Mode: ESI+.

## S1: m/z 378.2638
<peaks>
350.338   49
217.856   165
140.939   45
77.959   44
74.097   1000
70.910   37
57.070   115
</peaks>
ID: Composition C22H36NO4+; not identified further. Observed at 8.5 min.
Fragment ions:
  m/z 57.070 C4H9+
  m/z 74.097 C4H12N+

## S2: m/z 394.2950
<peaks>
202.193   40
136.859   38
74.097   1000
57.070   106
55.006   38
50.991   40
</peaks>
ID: Composition C23H40NO4+; not identified further. Observed at 8.5 min.
Fragment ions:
  m/z 57.070 C4H9+
  m/z 74.097 C4H12N+

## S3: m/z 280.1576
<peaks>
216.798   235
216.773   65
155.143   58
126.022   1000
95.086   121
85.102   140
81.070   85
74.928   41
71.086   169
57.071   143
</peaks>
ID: Likely formula C12H25NO4S ([M+H]+, ion C12H26NO4S+). Class: Fatty Acyls. Observed at 8.6 min.
Fragment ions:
  m/z 57.071 C4H9+
  m/z 71.086 C5H11+
  m/z 81.070 C6H9+ (C6H17NO4S lost)
  m/z 85.102 C6H13+ (C6H13NO4S lost)
  m/z 95.086 C7H11+ (C5H15NO4S lost)
  m/z 126.022 C2H8NO3S+ (C10H18O lost)
  m/z 155.143 C10H19O+ (C2H7NO3S lost)

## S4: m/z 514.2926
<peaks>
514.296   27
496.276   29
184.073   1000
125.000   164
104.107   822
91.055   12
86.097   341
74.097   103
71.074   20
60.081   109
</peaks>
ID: LPC 18:5, C26H44NO7P, [M+H]+; lysophosphatidylcholine by its class-specific fragments. Observed at 8.8 min.
Fragment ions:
  m/z 60.081 C3H10N+
  m/z 74.097 C4H12N+
  m/z 86.097 C5H12N+
  m/z 104.107 C5H14NO+
  m/z 125.000 C2H6O4P+
  m/z 184.073 C5H15NO4P+
  m/z 514.296 C26H45NO7P+ precursor

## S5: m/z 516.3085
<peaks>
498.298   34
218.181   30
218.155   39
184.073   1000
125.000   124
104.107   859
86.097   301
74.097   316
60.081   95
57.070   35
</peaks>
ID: LPC 18:4, C26H46NO7P, [M+H]+; lysophosphatidylcholine by its class-specific fragments. Double-bond position and branching are not determined. Observed at 9.0 min.
Fragment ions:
  m/z 60.081 C3H10N+
  m/z 74.097 C4H12N+
  m/z 86.097 C5H12N+
  m/z 104.107 C5H14NO+
  m/z 125.000 C2H6O4P+
  m/z 184.073 C5H15NO4P+

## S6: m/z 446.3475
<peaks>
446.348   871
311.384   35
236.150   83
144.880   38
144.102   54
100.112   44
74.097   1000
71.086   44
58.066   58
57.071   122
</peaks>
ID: Best ion formula, uncertain: C24H48NO6+. Observed at 9.0 min.
Fragment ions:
  m/z 57.071 C4H9+
  m/z 58.066 C3H8N+
  m/z 71.086 C5H11+
  m/z 74.097 C4H12N+
  m/z 100.112 C6H14N+
  m/z 144.102 C7H14NO2+
  m/z 236.150 C10H22NO5+
  m/z 446.348 C24H48NO6+ precursor

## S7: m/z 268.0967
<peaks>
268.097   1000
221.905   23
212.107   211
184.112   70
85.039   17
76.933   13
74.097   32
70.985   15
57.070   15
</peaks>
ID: Best ion formula, uncertain: C16H14NO3+. Class: Coumarins and derivatives. Observed at 9.0 min.
Fragment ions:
  m/z 184.112 C13H14N+ (C3O3 lost)
  m/z 212.107 C14H14NO+ (C2O2 lost)
  m/z 268.097 C16H14NO3+ precursor

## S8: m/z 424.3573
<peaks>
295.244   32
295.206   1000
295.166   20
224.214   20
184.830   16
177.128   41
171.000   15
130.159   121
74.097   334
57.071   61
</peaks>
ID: Likely formula C29H45NO ([M+H]+, ion C29H46NO+). Observed at 9.2 min.
Fragment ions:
  m/z 57.071 C4H9+
  m/z 74.097 C4H12N+
  m/z 130.159 C8H20N+
  m/z 177.128 C12H17O+
  m/z 295.206 C21H27O+ (C8H19N lost)
Ranked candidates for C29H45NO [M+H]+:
  CC(C)(C)c1cc(C(c2ccccc2)N(C(C)(C)C)C(C)(C)C)c(O)c(C(C)(C)C)c1 (in silico): 0.08
  2,6-ditert-butyl-4-[(dibutylamino)-phenylmethyl]phenol, CCCCN(CCCC)C(c1ccccc1)c1cc(C(C)(C)C)c(O)c(C(C)(C)C)c1: 0.06
  something else: 0.86

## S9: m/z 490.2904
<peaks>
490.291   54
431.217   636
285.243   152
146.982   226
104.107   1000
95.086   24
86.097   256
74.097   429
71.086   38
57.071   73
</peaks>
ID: Lipid LPC 14:0 (C22H46NO7P, [M+Na]+), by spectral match. The spectrum gives chain length, not branching or attachment site. Class: lysophosphatidylcholine. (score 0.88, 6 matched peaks). Observed at 9.2 min.
Fragment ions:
  m/z 86.097 C5H12N+
  m/z 104.107 C5H14NO+
  m/z 146.982 C2H5NaO4P+
  m/z 285.243 C17H33O3+
  m/z 490.291 C22H46NNaO7P+ precursor

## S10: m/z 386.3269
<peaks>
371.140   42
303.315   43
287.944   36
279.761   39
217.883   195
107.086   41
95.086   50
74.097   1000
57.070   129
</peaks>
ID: Composition C22H44NO4+; not identified further. Observed at 9.2 min.
Fragment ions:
  m/z 57.070 C4H9+
  m/z 74.097 C4H12N+
  m/z 95.086 C7H11+
  m/z 107.086 C8H11+

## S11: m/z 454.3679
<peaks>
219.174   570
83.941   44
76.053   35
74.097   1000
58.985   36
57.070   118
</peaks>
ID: Best ion formula, uncertain: C30H48NO2+. Observed at 9.2 min.
Fragment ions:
  m/z 57.070 C4H9+
  m/z 74.097 C4H12N+
  m/z 219.174 C15H23O+

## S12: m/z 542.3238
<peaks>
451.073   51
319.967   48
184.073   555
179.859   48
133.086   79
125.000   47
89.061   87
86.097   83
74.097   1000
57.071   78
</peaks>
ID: Composition C28H49NO7P+; not identified further. Class: Glycerophospholipids. Observed at 9.3 min.
Fragment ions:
  m/z 57.071 C4H9+
  m/z 74.097 C4H12N+
  m/z 86.097 C5H12N+
  m/z 125.000 C2H6O4P+
  m/z 184.073 C5H15NO4P+

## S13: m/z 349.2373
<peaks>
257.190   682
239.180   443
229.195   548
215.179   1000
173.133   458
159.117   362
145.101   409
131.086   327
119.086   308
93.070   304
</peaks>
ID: Composition C21H33O4+; not identified further. Observed at 9.3 min.
Fragment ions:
  m/z 93.070 C7H9+
  m/z 119.086 C9H11+
  m/z 131.086 C10H11+
  m/z 145.101 C11H13+
  m/z 159.117 C12H15+ (C9H18O4 lost)
  m/z 173.133 C13H17+ (C8H16O4 lost)
  m/z 215.179 C16H23+ (C5H10O4 lost)
  m/z 229.195 C17H25+ (C4H8O4 lost)
  m/z 239.180 C18H23+ (C3H10O4 lost)
  m/z 257.190 C18H25O+ (C3H8O3 lost)

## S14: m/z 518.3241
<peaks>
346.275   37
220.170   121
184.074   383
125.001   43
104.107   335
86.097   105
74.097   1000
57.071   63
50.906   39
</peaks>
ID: [M+H]+ of LPC 18:3, C26H48NO7P (rule-based lipid annotation). Observed at 9.3 min.
Fragment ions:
  m/z 57.071 C4H9+
  m/z 74.097 C4H12N+
  m/z 86.097 C5H12N+
  m/z 104.107 C5H14NO+
  m/z 125.001 C2H6O4P+
  m/z 184.074 C5H15NO4P+
  m/z 220.170 C14H22NO+

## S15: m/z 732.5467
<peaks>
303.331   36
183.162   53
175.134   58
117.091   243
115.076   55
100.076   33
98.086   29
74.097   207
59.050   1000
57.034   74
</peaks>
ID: Composition C36H78NO13+; not identified further. Class: Organooxygen compounds. Observed at 9.4 min.
Fragment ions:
  m/z 57.034 C3H5O+
  m/z 59.050 C3H7O+
  m/z 115.076 C6H11O2+
  m/z 117.091 C6H13O2+
  m/z 175.134 C9H19O3+

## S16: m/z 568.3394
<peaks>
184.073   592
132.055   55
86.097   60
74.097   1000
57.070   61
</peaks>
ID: Composition C30H51NO7P+; not identified further. Class: Glycerophospholipids. Observed at 9.5 min.
Fragment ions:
  m/z 57.070 C4H9+
  m/z 74.097 C4H12N+
  m/z 86.097 C5H12N+
  m/z 184.073 C5H15NO4P+

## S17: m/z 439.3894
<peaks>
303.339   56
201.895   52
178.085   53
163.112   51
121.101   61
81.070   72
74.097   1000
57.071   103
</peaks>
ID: Best ion formula, uncertain: C26H51N2O3+. Observed at 10.0 min.
Fragment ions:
  m/z 57.071 C4H9+
  m/z 74.097 C4H12N+
  m/z 81.070 C6H9+
  m/z 121.101 C9H13+
  m/z 163.112 C11H15O+

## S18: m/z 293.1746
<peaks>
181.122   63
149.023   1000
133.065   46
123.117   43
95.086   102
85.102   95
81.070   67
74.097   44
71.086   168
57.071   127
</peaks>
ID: Likely formula C17H24O4 ([M+H]+, ion C17H25O4+). Class: Benzene and substituted derivatives. Observed at 10.0 min.
Fragment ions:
  m/z 57.071 C4H9+
  m/z 71.086 C5H11+
  m/z 81.070 C6H9+
  m/z 85.102 C6H13+
  m/z 95.086 C7H11+ (C10H14O4 lost)
  m/z 123.117 C9H15+ (C8H10O4 lost)
  m/z 133.065 C9H9O+ (C8H16O3 lost)
  m/z 149.023 C8H5O3+ (C9H20O lost)
  m/z 181.122 C11H17O2+ (C6H8O2 lost)

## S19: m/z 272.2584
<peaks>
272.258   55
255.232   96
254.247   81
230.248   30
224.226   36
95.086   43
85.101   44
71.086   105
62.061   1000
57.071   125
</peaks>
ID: Fragments are those of a N-acylethanolamine. Mass fits NAE 14:0, C16H33NO2, as [M+H]+. Observed at 10.1 min.
Fragment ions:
  m/z 57.071 C4H9+
  m/z 62.061 C2H8NO+
  m/z 71.086 C5H11+
  m/z 85.101 C6H13+ (C10H21NO2 lost)
  m/z 95.086 C7H11+ (C9H23NO2 lost)
  m/z 272.258 C16H34NO2+ precursor

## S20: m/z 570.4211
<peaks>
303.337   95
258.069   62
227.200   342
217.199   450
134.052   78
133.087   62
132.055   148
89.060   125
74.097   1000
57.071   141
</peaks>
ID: Composition C28H60NO10+; not identified further. Class: Fatty Acyls. Observed at 10.2 min.
Fragment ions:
  m/z 57.071 C4H9+
  m/z 89.060 C4H9O2+
  m/z 133.087 C6H13O3+
  m/z 227.200 C14H27O2+

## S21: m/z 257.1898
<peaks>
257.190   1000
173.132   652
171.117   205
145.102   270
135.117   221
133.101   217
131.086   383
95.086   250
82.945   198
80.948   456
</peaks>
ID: Composition C18H25O+; not identified further. Observed at 10.4 min.
Fragment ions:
  m/z 95.086 C7H11+ (C11H14O lost)
  m/z 131.086 C10H11+ (C8H14O lost)
  m/z 133.101 C10H13+ (C8H12O lost)
  m/z 135.117 C10H15+ (C8H10O lost)
  m/z 145.102 C11H13+ (C7H12O lost)
  m/z 171.117 C13H15+ (C5H10O lost)
  m/z 173.132 C13H17+ (C5H8O lost)
  m/z 257.190 C18H25O+ precursor

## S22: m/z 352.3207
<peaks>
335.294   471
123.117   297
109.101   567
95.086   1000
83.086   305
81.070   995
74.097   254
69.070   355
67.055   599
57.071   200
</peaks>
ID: Composition C22H42NO2+; not identified further. Class: Fatty Acyls. Observed at 10.7 min.
Fragment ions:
  m/z 57.071 C4H9+
  m/z 67.055 C5H7+
  m/z 69.070 C5H9+
  m/z 81.070 C6H9+
  m/z 83.086 C6H11+
  m/z 95.086 C7H11+
  m/z 109.101 C8H13+
  m/z 123.117 C9H15+

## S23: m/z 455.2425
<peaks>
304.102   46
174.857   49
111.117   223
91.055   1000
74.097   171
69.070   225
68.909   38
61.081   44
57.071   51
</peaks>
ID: Likely formula C27H34O6 ([M+H]+, ion C27H35O6+). Class: Benzene and substituted derivatives. Observed at 10.7 min.
Fragment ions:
  m/z 57.071 C4H9+
  m/z 69.070 C5H9+
  m/z 91.055 C7H7+
  m/z 111.117 C8H15+
Ranked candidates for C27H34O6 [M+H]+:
  CC(C)C(=O)OCC(C)(C)C(OC(=O)c1ccccc1C(=O)OCc1ccccc1)C(C)C: 0.46
  CCCC(=O)OCC(C)(C)C(OC(=O)c1ccccc1C(=O)OCc1ccccc1)C(C)C: 0.03
  something else: 0.51

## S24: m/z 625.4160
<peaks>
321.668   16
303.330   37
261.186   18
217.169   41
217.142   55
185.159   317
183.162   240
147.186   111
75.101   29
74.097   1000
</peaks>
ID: Not annotated. Observed at 10.9 min.

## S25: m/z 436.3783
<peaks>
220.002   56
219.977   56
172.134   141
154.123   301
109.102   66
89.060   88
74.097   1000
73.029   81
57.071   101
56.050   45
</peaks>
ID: Likely formula C27H49NO3 ([M+H]+, ion C27H50NO3+). Observed at 11.1 min.
Fragment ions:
  m/z 56.050 C3H6N+
  m/z 57.071 C4H9+
  m/z 73.029 C3H5O2+
  m/z 74.097 C4H12N+
  m/z 109.102 C8H13+
  m/z 154.123 C9H16NO+
  m/z 172.134 C9H18NO2+

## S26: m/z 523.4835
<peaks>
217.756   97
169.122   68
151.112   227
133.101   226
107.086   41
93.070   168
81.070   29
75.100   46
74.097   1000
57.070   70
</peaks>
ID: Level 4: C32H62N2O3 | [M+H]+. Observed at 11.1 min.
Fragment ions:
  m/z 57.070 C4H9+
  m/z 74.097 C4H12N+
  m/z 93.070 C7H9+
  m/z 107.086 C8H11+
  m/z 133.101 C10H13+
  m/z 151.112 C10H15O+
  m/z 169.122 C10H17O2+

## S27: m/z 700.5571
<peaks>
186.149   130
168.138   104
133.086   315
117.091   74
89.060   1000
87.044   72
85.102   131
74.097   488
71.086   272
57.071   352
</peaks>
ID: Composition C36H78NO11+; not identified further. Class: Organooxygen compounds. Observed at 11.3 min.
Fragment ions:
  m/z 57.071 C4H9+
  m/z 71.086 C5H11+
  m/z 85.102 C6H13+
  m/z 87.044 C4H7O2+
  m/z 89.060 C4H9O2+
  m/z 117.091 C6H13O2+
  m/z 133.086 C6H13O3+
  m/z 168.138 C10H18NO+
  m/z 186.149 C10H20NO2+

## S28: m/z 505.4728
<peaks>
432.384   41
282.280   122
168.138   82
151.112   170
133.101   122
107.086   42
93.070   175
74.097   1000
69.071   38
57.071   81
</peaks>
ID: Formula only (level 4): ion C32H61N2O2+; adduct uncertain. Observed at 11.3 min.
Fragment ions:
  m/z 57.071 C4H9+
  m/z 74.097 C4H12N+
  m/z 93.070 C7H9+
  m/z 107.086 C8H11+
  m/z 133.101 C10H13+
  m/z 151.112 C10H15O+
  m/z 168.138 C10H18NO+
  m/z 282.280 C18H36NO+
  m/z 432.384 C28H50NO2+ (C4H11N lost)

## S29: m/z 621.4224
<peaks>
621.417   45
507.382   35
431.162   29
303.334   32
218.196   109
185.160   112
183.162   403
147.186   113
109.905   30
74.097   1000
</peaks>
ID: Unknown. Observed at 11.4 min.

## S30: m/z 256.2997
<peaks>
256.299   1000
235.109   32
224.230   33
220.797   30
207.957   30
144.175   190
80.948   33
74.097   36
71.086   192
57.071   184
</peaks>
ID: Composition C17H38N+; not identified further. Class: Organonitrogen compounds. Observed at 11.7 min.
Fragment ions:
  m/z 57.071 C4H9+ (C13H29N lost)
  m/z 71.086 C5H11+ (C12H27N lost)
  m/z 74.097 C4H12N+ (C13H26 lost)
  m/z 144.175 C9H22N+ (C8H16 lost)
  m/z 256.299 C17H38N+ precursor

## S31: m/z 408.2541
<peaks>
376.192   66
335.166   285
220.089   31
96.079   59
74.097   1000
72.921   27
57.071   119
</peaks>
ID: No confident match or formula. Observed at 11.8 min.

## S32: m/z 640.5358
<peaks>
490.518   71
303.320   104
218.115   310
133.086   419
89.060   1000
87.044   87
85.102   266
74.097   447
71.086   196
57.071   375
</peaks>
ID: Composition C34H74NO9+; not identified further. Class: Organooxygen compounds. Observed at 11.9 min.
Fragment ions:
  m/z 57.071 C4H9+
  m/z 71.086 C5H11+
  m/z 85.102 C6H13+
  m/z 87.044 C4H7O2+

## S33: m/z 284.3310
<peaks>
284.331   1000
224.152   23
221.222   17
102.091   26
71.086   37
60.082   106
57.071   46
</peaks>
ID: Likely formula C19H42N ([M]+, ion C19H42N+). Class: Organonitrogen compounds. Observed at 12.0 min.
Fragment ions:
  m/z 57.071 C4H9+
  m/z 60.082 C3H10N+
  m/z 71.086 C5H11+
  m/z 284.331 C19H42N+ precursor
Ranked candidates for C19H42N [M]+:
  cetrimonium, CCCCCCCCCCCCCCCC[N+](C)(C)C: 0.17
  something else: 0.83

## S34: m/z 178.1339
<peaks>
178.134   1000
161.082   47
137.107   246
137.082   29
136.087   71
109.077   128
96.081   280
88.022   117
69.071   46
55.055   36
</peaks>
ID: Composition C10H16N3+; not identified further. Observed at 15.6 min.
Fragment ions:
  m/z 55.055 C4H7+ (C6H9N3 lost)
  m/z 69.071 C5H9+ (C5H7N3 lost)
  m/z 96.081 C6H10N+ (C4H6N2 lost)
  m/z 109.077 C6H9N2+ (C4H7N lost)
  m/z 136.087 C7H10N3+ (C3H6 lost)
  m/z 137.107 C8H13N2+ (C2H3N lost)
  m/z 178.134 C10H16N3+ precursor

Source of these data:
Source given for the study: environmental samples
Mass spectrometer: Q Exactive HF
Study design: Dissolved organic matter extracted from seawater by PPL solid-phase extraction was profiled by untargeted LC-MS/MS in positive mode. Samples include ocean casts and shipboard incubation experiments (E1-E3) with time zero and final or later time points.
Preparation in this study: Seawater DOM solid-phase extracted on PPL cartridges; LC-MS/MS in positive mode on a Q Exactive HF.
Extract: PPL solid-phase extraction
Method: LC-MS/MS positive mode, Q Exactive HF
Setting: ocean cast 43
Material: seawater dissolved organic matter
Title: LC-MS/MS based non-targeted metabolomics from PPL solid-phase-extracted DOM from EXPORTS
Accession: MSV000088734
